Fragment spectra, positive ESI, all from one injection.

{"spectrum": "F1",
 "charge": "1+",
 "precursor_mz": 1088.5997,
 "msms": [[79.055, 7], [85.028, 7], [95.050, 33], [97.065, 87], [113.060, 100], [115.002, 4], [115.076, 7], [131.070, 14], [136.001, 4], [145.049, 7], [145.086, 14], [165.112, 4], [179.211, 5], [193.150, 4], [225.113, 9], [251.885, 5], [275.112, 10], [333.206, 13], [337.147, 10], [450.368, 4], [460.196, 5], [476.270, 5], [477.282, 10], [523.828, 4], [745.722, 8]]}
Likely formula C54H86O21 ([M+NH4]+, ion C54H90NO21+). Likely class: Organooxygen compounds. (p = 0.96). tR 417 s.
Fragment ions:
m/z 476.270 C19H42NO12+
m/z 460.196 C24H30NO8+
m/z 337.147 C24H19NO+•
m/z 333.206 C20H29O4+
m/z 275.112 C12H19O7+
m/z 225.113 C12H17O4+
m/z 145.086 C7H13O3+
m/z 131.070 C6H11O3+
m/z 115.076 C6H11O2+
m/z 113.060 C6H9O2+
m/z 97.065 C6H9O+
m/z 95.050 C6H7O+
m/z 85.028 C4H5O2+
m/z 79.055 C6H7+

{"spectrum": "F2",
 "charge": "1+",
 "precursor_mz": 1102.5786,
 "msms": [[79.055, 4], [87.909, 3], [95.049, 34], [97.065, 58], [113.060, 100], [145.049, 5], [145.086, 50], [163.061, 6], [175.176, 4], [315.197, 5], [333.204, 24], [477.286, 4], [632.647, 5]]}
Likely formula C54H84O22 ([M+NH4]+, ion C54H88NO22+). Likely class: Organooxygen compounds. (p = 0.97). tR 417 s.
Ranked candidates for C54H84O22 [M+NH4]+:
COC1CC(OC2CCC3(C)C(=CCC4C(=O)OC5COC6(C)OC=C(CCC43)C56)C2)OC(C)C1OC1CC(O)C(OC2CC(OC)C(OC3CC(OC)C(OC4OC(CO)C(O)C(O)C4O)C(C)O3)C(C)O2)C(C)O1: 10%
other: 90%
Fragment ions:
m/z 477.286 C27H41O7+
m/z 333.204 C20H29O4+
m/z 163.061 C6H11O5+
m/z 145.086 C7H13O3+
m/z 113.060 C6H9O2+
m/z 97.065 C6H9O+
m/z 95.049 C6H7O+

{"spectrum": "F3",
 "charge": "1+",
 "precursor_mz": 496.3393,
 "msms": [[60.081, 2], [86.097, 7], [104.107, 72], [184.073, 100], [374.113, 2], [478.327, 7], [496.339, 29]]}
Fragments are those of a lysophosphatidylcholine. Mass fits LPC 16:0, C24H50NO7P, as [M+H]+. tR 418 s.
Fragment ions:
m/z 496.339 precursor
m/z 478.327 C24H49NO6P+ loss of H2O
m/z 184.073 C5H15NO4P+
m/z 104.107 C5H14NO+
m/z 86.097 C5H12N+

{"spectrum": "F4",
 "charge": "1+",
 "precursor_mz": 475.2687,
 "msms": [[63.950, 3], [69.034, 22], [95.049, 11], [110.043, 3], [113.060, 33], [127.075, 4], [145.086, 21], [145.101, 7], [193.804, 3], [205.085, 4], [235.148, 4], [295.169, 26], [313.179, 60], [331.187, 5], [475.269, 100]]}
Ion formula C27H39O7+; adduct and structure open. Possibly formed in the source. (p = 0.99). tR 418 s.
Fragment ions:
m/z 475.269 precursor
m/z 313.179 C20H25O3+
m/z 295.169 C20H23O2+
m/z 235.148 C18H19+
m/z 205.085 C12H13O3+
m/z 145.101 C11H13+
m/z 145.086 C7H13O3+
m/z 127.075 C7H11O2+
m/z 113.060 C6H9O2+
m/z 95.049 C6H7O+
m/z 69.034 C4H5O+

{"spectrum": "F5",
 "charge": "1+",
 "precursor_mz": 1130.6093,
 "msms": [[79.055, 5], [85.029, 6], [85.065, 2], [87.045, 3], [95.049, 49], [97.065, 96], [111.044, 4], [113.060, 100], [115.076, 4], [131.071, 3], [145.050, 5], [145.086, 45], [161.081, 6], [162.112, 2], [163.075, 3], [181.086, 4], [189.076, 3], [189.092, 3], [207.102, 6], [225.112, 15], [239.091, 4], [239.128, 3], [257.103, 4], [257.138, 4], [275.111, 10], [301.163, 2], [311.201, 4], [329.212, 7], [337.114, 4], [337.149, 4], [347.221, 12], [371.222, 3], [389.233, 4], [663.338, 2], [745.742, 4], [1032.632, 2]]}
Likely formula C56H88O22 ([M+NH4]+, ion C56H92NO22+). (p = 0.94). tR 418 s.
Ranked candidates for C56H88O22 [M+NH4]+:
COC1CC(OC2C(C)OC(C3CCC4(COC(C)=O)C(=CCC5C4CCC4(C)C6C7COC6(C)OC54O7)C3)CC2OC)OC(C)C1OC1CC(O)C(OC2CC(OC)C(OC3OC(CO)C(O)C(O)C3O)C(C)O2)C(C)O1: 10%
other: 90%
Fragment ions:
m/z 347.221 C21H31O4+
m/z 337.114 C13H21O10+
m/z 329.212 C21H29O3+
m/z 275.111 C12H19O7+
m/z 225.112 C12H17O4+
m/z 207.102 C12H15O3+
m/z 161.081 C7H13O4+
m/z 145.086 C7H13O3+
m/z 115.076 C6H11O2+
m/z 113.060 C6H9O2+
m/z 111.044 C6H7O2+
m/z 97.065 C6H9O+
m/z 95.049 C6H7O+
m/z 85.029 C4H5O2+
m/z 79.055 C6H7+

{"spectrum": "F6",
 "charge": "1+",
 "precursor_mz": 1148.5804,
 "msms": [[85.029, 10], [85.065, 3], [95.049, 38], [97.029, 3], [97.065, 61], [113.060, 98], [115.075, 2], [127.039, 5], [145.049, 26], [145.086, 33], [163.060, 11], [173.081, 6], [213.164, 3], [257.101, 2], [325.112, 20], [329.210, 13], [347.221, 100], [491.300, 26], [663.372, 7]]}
Likely formula C55H86O24 ([M+NH4]+, ion C55H90NO24+). Likely class: Organooxygen compounds. (p = 0.98). tR 420 s.
Fragment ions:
m/z 663.372 C36H55O11+
m/z 491.300 C28H43O7+
m/z 347.221 C21H31O4+
m/z 329.210 C21H29O3+
m/z 325.112 C12H21O10+
m/z 173.081 C8H13O4+
m/z 163.060 C6H11O5+
m/z 145.086 C7H13O3+
m/z 127.039 C6H7O3+
m/z 113.060 C6H9O2+
m/z 97.065 C6H9O+
m/z 95.049 C6H7O+
m/z 85.029 C4H5O2+

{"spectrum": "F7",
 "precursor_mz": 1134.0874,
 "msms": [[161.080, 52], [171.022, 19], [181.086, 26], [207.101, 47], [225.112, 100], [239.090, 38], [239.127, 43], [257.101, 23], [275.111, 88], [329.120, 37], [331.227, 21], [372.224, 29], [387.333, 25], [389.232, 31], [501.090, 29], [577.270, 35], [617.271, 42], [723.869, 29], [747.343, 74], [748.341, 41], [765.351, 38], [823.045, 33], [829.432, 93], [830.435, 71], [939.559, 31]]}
No annotation. tR 420 s.

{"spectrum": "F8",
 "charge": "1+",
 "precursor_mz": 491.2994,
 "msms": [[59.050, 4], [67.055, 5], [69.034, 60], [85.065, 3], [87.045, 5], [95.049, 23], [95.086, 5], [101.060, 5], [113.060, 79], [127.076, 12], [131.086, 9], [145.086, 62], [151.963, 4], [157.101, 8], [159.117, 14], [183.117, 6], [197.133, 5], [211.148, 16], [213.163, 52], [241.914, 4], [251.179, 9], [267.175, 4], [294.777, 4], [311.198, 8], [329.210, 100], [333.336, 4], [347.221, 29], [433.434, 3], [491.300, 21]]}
Ion formula C28H43O7+; adduct and structure open. (p = 1.00). tR 421 s.
Ranked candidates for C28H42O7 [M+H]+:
COC1CC(OC2CCC3(C)C(=CCC4C3CCC3(C)C5C6COC43OC5CO6)C2)OC(C)C1O: 18%
other: 82%
Fragment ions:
m/z 491.300 precursor
m/z 347.221 C21H31O4+
m/z 329.210 C21H29O3+
m/z 251.179 C19H23+
m/z 213.163 C16H21+
m/z 211.148 C16H19+
m/z 197.133 C15H17+
m/z 183.117 C14H15+
m/z 159.117 C12H15+
m/z 157.101 C12H13+
m/z 145.086 C7H13O3+
m/z 131.086 C10H11+
m/z 127.076 C7H11O2+
m/z 113.060 C6H9O2+
m/z 101.060 C5H9O2+
m/z 95.086 C7H11+
m/z 95.049 C6H7O+
m/z 87.045 C4H7O2+
m/z 69.034 C4H5O+
m/z 67.055 C5H7+

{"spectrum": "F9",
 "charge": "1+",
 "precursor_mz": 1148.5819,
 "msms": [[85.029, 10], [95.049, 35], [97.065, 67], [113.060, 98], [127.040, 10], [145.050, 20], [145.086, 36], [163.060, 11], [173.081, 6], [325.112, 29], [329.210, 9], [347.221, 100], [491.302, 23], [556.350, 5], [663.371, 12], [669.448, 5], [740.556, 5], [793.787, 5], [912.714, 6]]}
Likely formula C55H86O24 ([M+NH4]+, ion C55H90NO24+). Likely class: Organooxygen compounds. (p = 0.98). tR 421 s.
Fragment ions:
m/z 663.371 C36H55O11+
m/z 491.302 C28H43O7+
m/z 347.221 C21H31O4+
m/z 329.210 C21H29O3+
m/z 325.112 C12H21O10+
m/z 173.081 C8H13O4+
m/z 163.060 C6H11O5+
m/z 145.086 C7H13O3+
m/z 127.040 C6H7O3+
m/z 113.060 C6H9O2+
m/z 97.065 C6H9O+
m/z 95.049 C6H7O+
m/z 85.029 C4H5O2+

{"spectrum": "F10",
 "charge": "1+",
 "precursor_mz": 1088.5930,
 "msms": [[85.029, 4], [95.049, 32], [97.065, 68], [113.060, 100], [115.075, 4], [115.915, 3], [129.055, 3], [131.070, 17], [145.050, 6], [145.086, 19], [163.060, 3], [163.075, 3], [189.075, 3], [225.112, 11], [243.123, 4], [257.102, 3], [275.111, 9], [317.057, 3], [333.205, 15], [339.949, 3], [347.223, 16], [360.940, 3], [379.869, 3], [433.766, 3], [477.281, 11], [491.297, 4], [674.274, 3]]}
Likely formula C54H86O21 ([M+NH4]+, ion C54H90NO21+). Likely class: Organooxygen compounds. (p = 0.98). tR 421 s.
Fragment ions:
m/z 347.223 C24H29NO+•
m/z 333.205 C20H29O4+
m/z 275.111 C12H19O7+
m/z 225.112 C12H17O4+
m/z 145.086 C7H13O3+
m/z 131.070 C6H11O3+
m/z 113.060 C6H9O2+
m/z 97.065 C6H9O+
m/z 95.049 C6H7O+
m/z 85.029 C4H5O2+

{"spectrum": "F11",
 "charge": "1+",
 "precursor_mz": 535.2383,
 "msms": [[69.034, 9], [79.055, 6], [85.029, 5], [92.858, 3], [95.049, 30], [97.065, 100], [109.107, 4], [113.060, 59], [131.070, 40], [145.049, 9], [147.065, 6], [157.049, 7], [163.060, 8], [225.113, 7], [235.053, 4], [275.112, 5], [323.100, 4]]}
Best ion formula, uncertain: C24H39O13+. (p = 0.80). tR 422 s.
Fragment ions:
m/z 275.112 C12H19O7+
m/z 225.113 C12H17O4+
m/z 163.060 C6H11O5+
m/z 157.049 C7H9O4+
m/z 147.065 C6H11O4+
m/z 131.070 C6H11O3+
m/z 113.060 C6H9O2+
m/z 97.065 C6H9O+
m/z 95.049 C6H7O+
m/z 85.029 C4H5O2+
m/z 79.055 C6H7+
m/z 69.034 C4H5O+

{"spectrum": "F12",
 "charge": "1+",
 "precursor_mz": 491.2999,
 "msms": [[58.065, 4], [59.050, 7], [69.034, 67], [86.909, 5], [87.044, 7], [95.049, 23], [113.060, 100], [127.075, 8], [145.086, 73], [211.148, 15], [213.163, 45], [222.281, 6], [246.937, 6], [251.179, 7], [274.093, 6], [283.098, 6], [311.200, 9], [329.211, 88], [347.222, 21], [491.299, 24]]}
Ion formula C28H43O7+; adduct and structure open. (p = 1.00). tR 422 s.
Fragment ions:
m/z 491.299 precursor
m/z 347.222 C21H31O4+
m/z 329.211 C21H29O3+
m/z 311.200 C21H27O2+
m/z 251.179 C19H23+
m/z 213.163 C16H21+
m/z 211.148 C16H19+
m/z 145.086 C7H13O3+
m/z 127.075 C7H11O2+
m/z 113.060 C6H9O2+
m/z 95.049 C6H7O+
m/z 87.044 C4H7O2+
m/z 69.034 C4H5O+
m/z 59.050 C3H7O+

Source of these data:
Source: Pachypodium succulentum
Acquired on: Orbitrap Fusion
Setting: botanical garden, adult live plants
Material: stem
Title: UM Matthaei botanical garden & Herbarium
Keywords: Plant peptides
